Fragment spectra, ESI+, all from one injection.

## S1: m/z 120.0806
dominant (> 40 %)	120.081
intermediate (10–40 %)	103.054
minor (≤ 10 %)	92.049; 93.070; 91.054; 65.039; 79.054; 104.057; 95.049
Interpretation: Ion formula C8H10N+; adduct and structure open. (p = 1.00). Eluted at 0.5 min.
Peaks:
- 65.039 C5H5+ (C3H5N lost)
- 79.054 C6H7+ (C2H3N lost)
- 91.054 C7H7+ (CH3N lost)
- 92.049 C6H6N+ (C2H4 lost)
- 93.070 C7H9+ (HCN lost)
- 103.054 C8H7+ (NH3 lost)
- 120.081 C8H10N+ (precursor)

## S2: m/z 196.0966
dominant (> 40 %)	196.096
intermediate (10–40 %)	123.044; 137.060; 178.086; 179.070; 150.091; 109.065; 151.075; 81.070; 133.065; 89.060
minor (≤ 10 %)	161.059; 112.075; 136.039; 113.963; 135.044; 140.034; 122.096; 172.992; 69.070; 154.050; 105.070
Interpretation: Ion formula C10H14NO3+; adduct and structure open. (p = 0.99). Eluted at 0.4 min.
Peaks:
- 69.070 C5H9+
- 81.070 C6H9+
- 89.060 C4H9O2+
- 105.070 C8H9+ (C2H5NO3 lost)
- 109.065 C7H9O+ (C3H5NO2 lost)
- 112.075 C6H10NO+ (C4H4O2 lost)
- 122.096 C8H12N+ (C2H2O3 lost)
- 123.044 C7H7O2+ (C3H7NO lost)
- 133.065 C9H9O+ (CH5NO2 lost)
- 135.044 C8H7O2+ (C2H7NO lost)
- 136.039 C7H6NO2+ (C3H8O lost)
- 137.060 C8H9O2+ (C2H5NO lost)
- 140.034 C6H6NO3+ (C4H8 lost)
- 150.091 C9H12NO+ (CH2O2 lost)
- 151.075 C9H11O2+ (CH3NO lost)
- 154.050 C7H8NO3+ (C3H6 lost)
- 161.059 C10H9O2+ (H2O + NH3 lost)
- 178.086 C10H12NO2+ (H2O lost)
- 179.070 C10H11O3+ (NH3 lost)
- 196.096 C10H14NO3+ (precursor)

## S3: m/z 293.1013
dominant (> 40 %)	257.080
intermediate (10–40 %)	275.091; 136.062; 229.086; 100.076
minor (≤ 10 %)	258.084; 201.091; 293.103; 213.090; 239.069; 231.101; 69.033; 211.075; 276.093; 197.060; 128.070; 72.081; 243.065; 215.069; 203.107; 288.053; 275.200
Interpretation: Best structure, with high confidence: Altenuene, COc1cc(O)c2c(c1)C1=CC(O)C(O)CC1(C)OC2=O (C15H16O6, [M+H]+). (p = 0.90). Eluted at 0.5 min.
Peaks:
- 69.033 C4H5O+
- 201.091 C13H13O2+ (C2H4O4 lost)
- 213.090 C14H13O2+ (CH4O4 lost)
- 229.086 C14H13O3+ (CH2O2 + H2O lost)
- 231.101 C14H15O3+ (CH2O3 lost)
- 239.069 C15H11O3+ (3 H2O lost)
- 257.080 C15H13O4+ (2 H2O lost)
- 275.091 C15H15O5+ (H2O lost)
- 293.103 C15H17O6+ (precursor)
Possible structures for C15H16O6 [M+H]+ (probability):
- Altenuene, COc1cc(O)c2c(c1)C1=CC(O)C(O)CC1(C)OC2=O (0.90)
- other (0.10)

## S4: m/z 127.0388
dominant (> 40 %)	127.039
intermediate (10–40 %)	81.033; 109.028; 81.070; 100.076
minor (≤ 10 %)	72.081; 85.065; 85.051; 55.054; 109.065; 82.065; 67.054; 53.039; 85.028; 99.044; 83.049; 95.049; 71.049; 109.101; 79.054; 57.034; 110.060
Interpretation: Ion formula C6H7O3+; adduct and structure open. (p = 1.00). Eluted at 0.7 min.
Peaks:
- 53.039 C4H5+ (C2H2O3 lost)
- 55.054 C4H7+ (C2O3 lost)
- 57.034 C3H5O+ (C3H2O2 lost)
- 71.049 C4H7O+ (C2O2 lost)
- 81.033 C5H5O+ (CH2O2 lost)
- 83.049 C5H7O+ (CO2 lost)
- 85.028 C4H5O2+ (C2H2O lost)
- 99.044 C5H7O2+ (CO lost)
- 109.028 C6H5O2+ (H2O lost)
- 127.039 C6H7O3+ (precursor)

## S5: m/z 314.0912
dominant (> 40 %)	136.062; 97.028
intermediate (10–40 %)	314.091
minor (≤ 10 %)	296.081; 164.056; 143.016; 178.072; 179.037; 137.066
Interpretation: Level 2: 5'-Deoxy-5'-(methylsulfinyl)adenosine | C11H15N5O4S | [M+H]+ | CS(=O)CC1OC(n2cnc3c(N)ncnc32)C(O)C1O Isomers are not excluded. Eluted at 0.4 min.
Peaks:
- 97.028 C5H5O2+
- 136.062 C5H6N5+ protonated adenine
- 143.016 C6H7O2S+
- 164.056 C6H6N5O+
- 178.072 C7H8N5O+
- 314.091 C11H16N5O4S+ (precursor)

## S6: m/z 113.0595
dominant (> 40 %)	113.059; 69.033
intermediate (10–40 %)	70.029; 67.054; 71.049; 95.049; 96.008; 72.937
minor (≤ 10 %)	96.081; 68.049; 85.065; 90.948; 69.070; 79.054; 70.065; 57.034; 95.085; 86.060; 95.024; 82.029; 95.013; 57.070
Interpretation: Ion formula C6H9O2+; adduct and structure open. May be an in-source fragment. (p = 1.00). Eluted at 0.4 min.
Peaks:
- 57.034 C3H5O+ (C3H4O lost)
- 57.070 C4H9+ (C2O2 lost)
- 67.054 C5H7+ (CH2O2 lost)
- 69.033 C4H5O+ (C2H4O lost)
- 69.070 C5H9+ (CO2 lost)
- 71.049 C4H7O+ (C2H2O lost)
- 85.065 C5H9O+ (CO lost)
- 95.049 C6H7O+ (H2O lost)
- 113.059 C6H9O2+ (precursor)

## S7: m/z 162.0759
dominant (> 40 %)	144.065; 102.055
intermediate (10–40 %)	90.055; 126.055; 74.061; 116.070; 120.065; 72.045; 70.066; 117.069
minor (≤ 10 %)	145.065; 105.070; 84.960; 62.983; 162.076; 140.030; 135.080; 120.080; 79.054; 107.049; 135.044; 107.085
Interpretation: Likely formula C6H11NO4 ([M+H]+, ion C6H12NO4+). (p = 0.91). Eluted at 0.4 min.
Peaks:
- 70.066 C4H8N+ (C2H4O4 lost)
- 72.045 C3H6NO+ (C3H6O3 lost)
- 74.061 C3H8NO+ (C3H4O3 lost)
- 90.055 C3H8NO2+ (C3H4O2 lost)
- 102.055 C4H8NO2+ (C2H4O2 lost)
- 116.070 C5H10NO2+ (CH2O2 lost)
- 120.065 C4H10NO3+ (C2H2O lost)
- 126.055 C6H8NO2+ (2 H2O lost)
- 144.065 C6H10NO3+ (H2O lost)
- 162.076 C6H12NO4+ (precursor)

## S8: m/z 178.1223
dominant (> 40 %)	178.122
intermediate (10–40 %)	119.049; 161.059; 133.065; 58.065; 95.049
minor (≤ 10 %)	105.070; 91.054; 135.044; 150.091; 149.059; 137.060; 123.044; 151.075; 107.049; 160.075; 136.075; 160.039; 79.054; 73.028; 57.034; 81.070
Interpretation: Ion formula C11H16NO+; adduct and structure open. (p = 0.96). Eluted at 0.5 min.
Peaks:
- 57.034 C3H5O+
- 58.065 C3H8N+
- 79.054 C6H7+ (C5H9NO lost)
- 81.070 C6H9+ (C5H7NO lost)
- 91.054 C7H7+ (C4H9NO lost)
- 95.049 C6H7O+ (C5H9N lost)
- 105.070 C8H9+ (C3H7NO lost)
- 107.049 C7H7O+ (C4H9N lost)
- 119.049 C8H7O+ (C3H9N lost)
- 133.065 C9H9O+ (C2H7N lost)
- 136.075 C8H10NO+ (C3H6 lost)
- 150.091 C9H12NO+ (C2H4 lost)
- 178.122 C11H16NO+ (precursor)
Possible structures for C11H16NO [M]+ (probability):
- (2-formylphenyl)methyl-trimethylazanium, C[N+](C)(C)Cc1ccccc1C=O (0.25)
- trimethyl(phenacyl)azanium, C[N+](C)(C)CC(=O)c1ccccc1 (0.04)
- (3-formylphenyl)methyl-trimethylazanium, C[N+](C)(C)Cc1cccc(C=O)c1 (0.03)
- other (0.68)

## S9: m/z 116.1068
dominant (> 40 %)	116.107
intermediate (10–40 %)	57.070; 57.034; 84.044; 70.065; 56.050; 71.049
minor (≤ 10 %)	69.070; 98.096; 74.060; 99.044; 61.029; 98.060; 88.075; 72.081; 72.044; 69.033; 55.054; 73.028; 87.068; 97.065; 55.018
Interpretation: Ion formula C6H14NO+; adduct and structure open. May be an in-source fragment. (p = 1.00). Eluted at 0.5 min.
Peaks:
- 55.018 C3H3O+ (C3H11N lost)
- 55.054 C4H7+ (C2H7NO lost)
- 56.050 C3H6N+ (C3H8O lost)
- 57.034 C3H5O+ (C3H9N lost)
- 57.070 C4H9+ (C2H5NO lost)
- 69.070 C5H9+ (CH5NO lost)
- 70.065 C4H8N+ (C2H6O lost)
- 71.049 C4H7O+ (C2H7N lost)
- 72.044 C3H6NO+ (C3H8 lost)
- 72.081 C4H10N+ (C2H4O lost)
- 74.060 C3H8NO+ (C3H6 lost)
- 88.075 C4H10NO+ (C2H4 lost)
- 98.096 C6H12N+ (H2O lost)
- 116.107 C6H14NO+ (precursor)

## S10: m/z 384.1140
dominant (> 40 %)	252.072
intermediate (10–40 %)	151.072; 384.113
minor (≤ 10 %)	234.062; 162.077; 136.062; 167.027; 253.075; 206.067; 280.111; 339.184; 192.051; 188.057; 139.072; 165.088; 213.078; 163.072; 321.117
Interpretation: Best structure, with high confidence: S-N6-succinyladenosine, O=C(O)CC(Nc1ncnc2c1ncn2C1OC(CO)C(O)C1O)C(=O)O (C14H17N5O8, [M+H]+). Likely class: Purine nucleosides. (p = 0.92). Eluted at 0.5 min.
Peaks:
- 136.062 C5H6N5+ protonated adenine
- 162.077 C7H8N5+
- 192.051 C7H6N5O2+
- 206.067 C8H8N5O2+
- 234.062 C9H8N5O3+
- 252.072 C9H10N5O4+ from *n1cnc2c(NC(CC(=O)O)C(=O)O)ncnc21
- 384.113 C14H18N5O8+ (precursor)
Possible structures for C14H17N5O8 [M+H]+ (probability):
- S-N6-succinyladenosine, O=C(O)CC(Nc1ncnc2c1ncn2C1OC(CO)C(O)C1O)C(=O)O (0.92)
- other (0.08)

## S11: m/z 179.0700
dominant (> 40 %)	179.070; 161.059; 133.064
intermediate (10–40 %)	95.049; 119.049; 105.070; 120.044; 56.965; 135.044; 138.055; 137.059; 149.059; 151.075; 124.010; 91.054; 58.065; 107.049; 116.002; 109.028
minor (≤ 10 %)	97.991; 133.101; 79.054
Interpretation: Likely formula C10H10O3 ([M+H]+, ion C10H11O3+). (p = 0.88). Eluted at 0.7 min.
Peaks:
- 79.054 C6H7+
- 91.054 C7H7+ (C3H4O3 lost)
- 95.049 C6H7O+ (C4H4O2 lost)
- 105.070 C8H9+ (C2H2O3 lost)
- 107.049 C7H7O+ (C3H4O2 lost)
- 109.028 C6H5O2+ (C4H6O lost)
- 119.049 C8H7O+ (C2H4O2 lost)
- 133.064 C9H9O+ (CH2O2 lost)
- 135.044 C8H7O2+ (C2H4O lost)
- 137.059 C8H9O2+ (C2H2O lost)
- 149.059 C9H9O2+ (CH2O lost)
- 151.075 C9H11O2+ (CO lost)
- 161.059 C10H9O2+ (H2O lost)
- 179.070 C10H11O3+ (precursor)

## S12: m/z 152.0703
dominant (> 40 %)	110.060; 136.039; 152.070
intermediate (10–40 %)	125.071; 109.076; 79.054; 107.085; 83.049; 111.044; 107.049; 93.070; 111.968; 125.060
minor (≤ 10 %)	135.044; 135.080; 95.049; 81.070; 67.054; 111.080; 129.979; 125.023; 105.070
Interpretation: Ion formula C8H10NO2+; adduct and structure open. (p = 1.00). Eluted at 0.8 min.
Peaks:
- 67.054 C5H7+ (C3H3NO2 lost)
- 79.054 C6H7+ (C2H3NO2 lost)
- 81.070 C6H9+ (C2HNO2 lost)
- 83.049 C5H7O+ (C3H3NO lost)
- 93.070 C7H9+ (CHNO2 lost)
- 95.049 C6H7O+ (C2H3NO lost)
- 107.049 C7H7O+ (CH3NO lost)
- 110.060 C6H8NO+ (C2H2O lost)
- 111.044 C6H7O2+ (C2H3N lost)
- 125.060 C7H9O2+ (HCN lost)
- 135.044 C8H7O2+ (NH3 lost)
- 136.039 C7H6NO2+ (CH4 lost)
- 152.070 C8H10NO2+ (precursor)
Possible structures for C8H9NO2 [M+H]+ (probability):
- Acetaminophen, CC(=O)Nc1ccc(O)cc1 (0.19)
- 1-(4-amino-2-hydroxyphenyl)ethanone, CC(=O)c1ccc(N)cc1O (0.05)
- 3-Acetamidophenol, CC(=O)Nc1cccc(O)c1 (0.04)
- other (0.72)

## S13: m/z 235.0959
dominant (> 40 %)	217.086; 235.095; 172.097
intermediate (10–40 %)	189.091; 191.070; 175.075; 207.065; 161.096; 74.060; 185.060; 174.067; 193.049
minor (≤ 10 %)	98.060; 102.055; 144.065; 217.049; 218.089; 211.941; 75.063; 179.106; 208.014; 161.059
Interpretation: Likely formula C13H14O4 ([M+H]+, ion C13H15O4+). (p = 0.97). Eluted at 0.6 min.
Peaks:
- 161.059 C10H9O2+ (C3H6O2 lost)
- 161.096 C11H13O+ (C2H2O3 lost)
- 174.067 C11H10O2+•
- 175.075 C11H11O2+ (C2H4O2 lost)
- 179.106 C11H15O2+ (C2O2 lost)
- 185.060 C12H9O2+ (CH6O2 lost)
- 189.091 C12H13O2+ (CH2O2 lost)
- 191.070 C11H11O3+ (C2H4O lost)
- 193.049 C10H9O4+ (C3H6 lost)
- 207.065 C11H11O4+ (C2H4 lost)
- 217.086 C13H13O3+ (H2O lost)
- 235.095 C13H15O4+ (precursor)

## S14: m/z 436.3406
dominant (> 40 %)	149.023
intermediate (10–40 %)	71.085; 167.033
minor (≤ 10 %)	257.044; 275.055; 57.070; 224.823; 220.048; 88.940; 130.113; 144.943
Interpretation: Likely formula C26H42O4 ([M+NH4]+, ion C26H46NO4+). (p = 0.97). Eluted at 0.7 min.
Peaks:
- 57.070 C4H9+
- 71.085 C5H11+
- 149.023 C8H5O3+
- 167.033 C8H7O4+
Possible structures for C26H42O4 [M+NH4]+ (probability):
- Dinonyl phthalate, CCCCCCCCCOC(=O)c1ccccc1C(=O)OCCCCCCCCC (0.04)
- Di(2,6-dimethyl-4-heptyl) phthalate, CC(C)CC(CC(C)C)OC(=O)c1ccccc1C(=O)OC(CC(C)C)CC(C)C (0.04)
- bis(2-propylhexyl) benzene-1,4-dicarboxylate, CCCCC(CCC)COC(=O)c1ccc(C(=O)OCC(CCC)CCCC)cc1 (0.03)
- bis(3,5,5-trimethylhexyl) benzene-1,4-dicarboxylate, CC(CCOC(=O)c1ccc(C(=O)OCCC(C)CC(C)(C)C)cc1)CC(C)(C)C (0.03)
- other (0.86)

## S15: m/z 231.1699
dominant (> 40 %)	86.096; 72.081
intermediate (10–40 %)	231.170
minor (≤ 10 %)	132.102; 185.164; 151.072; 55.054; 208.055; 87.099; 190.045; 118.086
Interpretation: Formula C11H22N2O3, ion [M+H]+. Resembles ValylIsoleucine (NC(C(=O)NC(C(=O)O)C(C)CC)C(C)C) but not peak for peak; possibly an isomer. Alternative with the same formula: Leucylvaline (CC(C)CC(N)C(=O)NC(C(=O)O)C(C)C). Eluted at 0.8 min.
Peaks:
- 55.054 C4H7+
- 72.081 C4H10N+
- 86.096 C5H12N+
- 132.102 C6H14NO2+ (C5H9NO lost)
- 185.164 C10H21N2O+ (CH2O2 lost)
- 231.170 C11H23N2O3+ (precursor)

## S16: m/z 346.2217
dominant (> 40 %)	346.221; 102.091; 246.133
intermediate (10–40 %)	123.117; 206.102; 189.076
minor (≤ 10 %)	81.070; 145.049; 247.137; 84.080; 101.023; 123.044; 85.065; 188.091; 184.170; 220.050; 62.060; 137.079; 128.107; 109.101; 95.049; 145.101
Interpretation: Likely formula C17H31NO6 ([M+H]+, ion C17H32NO6+). (p = 0.99). Eluted at 0.6 min.
Peaks:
- 81.070 C6H9+
- 84.080 C5H10N+
- 85.065 C5H9O+
- 101.023 C4H5O3+
- 102.091 C5H12NO+
- 123.044 C7H7O2+
- 123.117 C9H15+
- 145.049 C6H9O4+
- 184.170 C11H22NO+
- 188.091 C8H14NO4+
- 189.076 C8H13O5+
- 206.102 C8H16NO5+
- 246.133 C11H20NO5+
- 346.221 C17H32NO6+ (precursor)
Possible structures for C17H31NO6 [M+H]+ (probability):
- CC1(C)CC(O)CC(C)(C)N1CCOC(=O)CCC(=O)OCCO (in silico) (0.16)
- COC(=O)CC(OCCN1C(C)(C)CC(O)CC1(C)C)C(=O)OC (0.03)
- other (0.81)

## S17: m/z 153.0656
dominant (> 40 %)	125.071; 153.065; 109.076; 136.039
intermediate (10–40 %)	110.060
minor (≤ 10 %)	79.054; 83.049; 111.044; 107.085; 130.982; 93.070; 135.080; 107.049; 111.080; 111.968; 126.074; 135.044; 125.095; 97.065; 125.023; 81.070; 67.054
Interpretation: Likely formula C7H8N2O2 ([M+H]+, ion C7H9N2O2+). (p = 0.94). Eluted at 0.6 min.
Peaks:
- 79.054 C6H7+ (CH2N2O2 lost)
- 83.049 C5H7O+ (C2H2N2O lost)
- 109.076 C6H9N2+ (CO2 lost)
- 110.060 C6H8NO+ (HNCO lost)
- 111.044 C6H7O2+ (CH2N2 lost)
- 125.071 C6H9N2O+ (CO lost)
- 136.039 C7H6NO2+ (NH3 lost)
- 153.065 C7H9N2O2+ (precursor)

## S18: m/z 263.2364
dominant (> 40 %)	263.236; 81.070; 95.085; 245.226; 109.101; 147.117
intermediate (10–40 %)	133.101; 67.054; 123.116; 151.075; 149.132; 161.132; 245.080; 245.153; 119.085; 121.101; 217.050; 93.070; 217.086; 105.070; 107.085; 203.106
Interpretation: Ion formula C18H31O+; adduct and structure open. (p = 1.00). Eluted at 0.9 min.
Peaks:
- 67.054 C5H7+
- 81.070 C6H9+
- 93.070 C7H9+
- 95.085 C7H11+
- 105.070 C8H9+
- 107.085 C8H11+
- 109.101 C8H13+
- 119.085 C9H11+
- 123.116 C9H15+
- 133.101 C10H13+
- 147.117 C11H15+
- 149.132 C11H17+
- 161.132 C12H17+
- 245.226 C18H29+ (H2O lost)
- 263.236 C18H31O+ (precursor)

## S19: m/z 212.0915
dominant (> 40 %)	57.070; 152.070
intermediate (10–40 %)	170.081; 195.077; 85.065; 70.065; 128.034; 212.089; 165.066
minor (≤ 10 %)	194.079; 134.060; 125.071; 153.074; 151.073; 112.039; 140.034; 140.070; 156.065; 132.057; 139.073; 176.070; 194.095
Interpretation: Ion formula C10H14NO4+; adduct and structure open. (p = 0.99). Eluted at 0.4 min.
Peaks:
- 57.070 C4H9+
- 70.065 C4H8N+
- 85.065 C5H9O+
- 112.039 C5H6NO2+
- 128.034 C5H6NO3+ (C5H8O lost)
- 134.060 C8H8NO+ (C2H6O3 lost)
- 152.070 C8H10NO2+ (C2H4O2 lost)
- 170.081 C8H12NO3+ (C2H2O lost)
- 212.089 C10H14NO4+ (precursor)

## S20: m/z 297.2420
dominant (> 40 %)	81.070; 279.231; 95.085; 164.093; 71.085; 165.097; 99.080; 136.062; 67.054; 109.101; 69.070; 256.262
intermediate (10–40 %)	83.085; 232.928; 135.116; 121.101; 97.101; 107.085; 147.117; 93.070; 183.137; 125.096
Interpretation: Ion formula C18H33O3+; adduct and structure open. (p = 1.00). Eluted at 0.8 min.
Peaks:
- 67.054 C5H7+
- 69.070 C5H9+
- 71.085 C5H11+
- 81.070 C6H9+
- 83.085 C6H11+
- 93.070 C7H9+
- 95.085 C7H11+
- 97.101 C7H13+
- 99.080 C6H11O+
- 107.085 C8H11+
- 109.101 C8H13+
- 125.096 C8H13O+
- 135.116 C10H15+
- 147.117 C11H15+
- 183.137 C11H19O2+
- 279.231 C18H31O2+ (H2O lost)

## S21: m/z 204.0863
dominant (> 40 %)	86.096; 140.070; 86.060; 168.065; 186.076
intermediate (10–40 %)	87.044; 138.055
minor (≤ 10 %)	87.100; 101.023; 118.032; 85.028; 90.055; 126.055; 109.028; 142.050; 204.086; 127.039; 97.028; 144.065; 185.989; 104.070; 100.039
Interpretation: Ion formula C8H14NO5+; adduct and structure open. (p = 1.00). Eluted at 0.4 min.
Peaks:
- 85.028 C4H5O2+
- 86.060 C4H8NO+
- 86.096 C5H12N+
- 87.044 C4H7O2+
- 90.055 C3H8NO2+
- 97.028 C5H5O2+
- 100.039 C4H6NO2+
- 101.023 C4H5O3+
- 104.070 C4H10NO2+
- 109.028 C6H5O2+ (C2H9NO3 lost)
- 126.055 C6H8NO2+ (C2H6O3 lost)
- 127.039 C6H7O3+ (C2H7NO2 lost)
- 138.055 C7H8NO2+ (CH6O3 lost)
- 140.070 C7H10NO2+ (CH2O2 + H2O lost)
- 142.050 C6H8NO3+ (C2H6O2 lost)
- 144.065 C6H10NO3+ (C2H4O2 lost)
- 168.065 C8H10NO3+ (2 H2O lost)
- 186.076 C8H12NO4+ (H2O lost)
- 204.086 C8H14NO5+ (precursor)

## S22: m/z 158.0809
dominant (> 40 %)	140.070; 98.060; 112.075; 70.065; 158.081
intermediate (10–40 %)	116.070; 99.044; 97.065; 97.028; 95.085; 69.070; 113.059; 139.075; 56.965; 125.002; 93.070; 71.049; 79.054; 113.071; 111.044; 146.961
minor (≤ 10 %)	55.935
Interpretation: Likely formula C7H11NO3 ([M+H]+, ion C7H12NO3+). (p = 0.75). Eluted at 0.5 min.
Peaks:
- 69.070 C5H9+ (C2H3NO3 lost)
- 70.065 C4H8N+ (C3H4O3 lost)
- 71.049 C4H7O+ (C3H5NO2 lost)
- 79.054 C6H7+ (CH5NO3 lost)
- 97.028 C5H5O2+ (C2H7NO lost)
- 97.065 C6H9O+ (CH3NO2 lost)
- 98.060 C5H8NO+ (C2H4O2 lost)
- 99.044 C5H7O2+ (C2H5NO lost)
- 111.044 C6H7O2+ (CH5NO lost)
- 112.075 C6H10NO+ (CH2O2 lost)
- 113.059 C6H9O2+ (CH3NO lost)
- 116.070 C5H10NO2+ (C2H2O lost)
- 140.070 C7H10NO2+ (H2O lost)
- 158.081 C7H12NO3+ (precursor)
Possible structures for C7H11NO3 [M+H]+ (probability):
- N-acetylproline, CC(=O)N1CCCC1C(=O)O (0.06)
- 2-acetamidopent-2-enoic acid, CCC=C(NC(C)=O)C(=O)O (0.04)
- other (0.90)

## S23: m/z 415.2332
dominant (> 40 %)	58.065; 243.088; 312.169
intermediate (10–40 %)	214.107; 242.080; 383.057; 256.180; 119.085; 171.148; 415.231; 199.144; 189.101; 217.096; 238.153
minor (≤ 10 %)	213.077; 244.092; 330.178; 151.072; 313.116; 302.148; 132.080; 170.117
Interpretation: [M+H]+ of C22H30N4O4: Tentoxin, CC(C)CC1NC(=O)C(C)N(C)C(=O)CNC(=O)C(=Cc2ccccc2)N(C)C1=O, or an isomer much like it. (p = 0.93). Eluted at 0.5 min.
Peaks:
- 58.065 C3H8N+
- 119.085 C9H11+
- 132.080 C9H10N+
- 170.117 C9H16NO2+
- 171.148 C9H19N2O+
- 189.101 C11H13N2O+
- 199.144 C10H19N2O2+
- 213.077 C11H9N4O+
- 214.107 C10H16NO4+
- 217.096 C12H13N2O2+
- 242.080 C14H12NO3+
- 243.088 C14H13NO3+•
- 256.180 C16H22N3+
- 312.169 C18H22N3O2+
- 415.231 C22H31N4O4+ (precursor)
Possible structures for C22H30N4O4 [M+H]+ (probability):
- Tentoxin, CC(C)CC1NC(=O)C(C)N(C)C(=O)CNC(=O)C(=Cc2ccccc2)N(C)C1=O (0.31)
- CCCCC1NC(=O)C(C)N(C)C(=O)CNC(=O)C(=Cc2ccccc2)N(C)C1=O (0.04)
- CC(C)CC1NC(=O)C(=Cc2ccccc2)N(C)C(=O)CNC(=O)C(C)N(C)C1=O (0.04)
- CCC(C)C1NC(=O)C(C)N(C)C(=O)CNC(=O)C(=Cc2ccccc2)N(C)C1=O (in silico) (0.03)
- other (0.58)

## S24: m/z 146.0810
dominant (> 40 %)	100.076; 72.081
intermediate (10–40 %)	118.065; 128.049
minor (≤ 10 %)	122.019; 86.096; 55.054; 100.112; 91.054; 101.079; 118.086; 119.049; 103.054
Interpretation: Likely formula C6H11NO3 ([M+H]+, ion C6H12NO3+). (p = 0.97). Eluted at 0.6 min.
Peaks:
- 55.054 C4H7+ (C2H5NO3 lost)
- 72.081 C4H10N+ (C2H2O3 lost)
- 100.076 C5H10NO+ (CH2O2 lost)
Possible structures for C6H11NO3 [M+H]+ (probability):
- 2-formamido-3-methylbutanoic acid, CC(C)C(NC=O)C(=O)O (0.48)
- other (0.52)

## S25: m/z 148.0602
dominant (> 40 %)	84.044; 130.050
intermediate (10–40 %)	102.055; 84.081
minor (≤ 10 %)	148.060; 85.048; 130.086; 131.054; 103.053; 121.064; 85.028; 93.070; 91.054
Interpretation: C5H9NO4, seen as [M+H]+. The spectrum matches glutamic acid, NC(CCC(=O)O)C(=O)O (MSI level 2). Eluted at 0.3 min.
Peaks:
- 84.044 C4H6NO+ (CH2O2 + H2O lost)
- 85.028 C4H5O2+ (CH5NO2 lost)
- 102.055 C4H8NO2+ (CH2O2 lost)
- 130.050 C5H8NO3+ (H2O lost)
- 148.060 C5H10NO4+ (precursor)

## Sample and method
Species: Alternaria
Acquired on: Q Exactive
Material: fungal culture extract
Extract: ethyl acetate
Time: 3 weeks
Method: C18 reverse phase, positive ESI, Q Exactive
Data set: Chemical and Genetic Fungal Diversity
Accession: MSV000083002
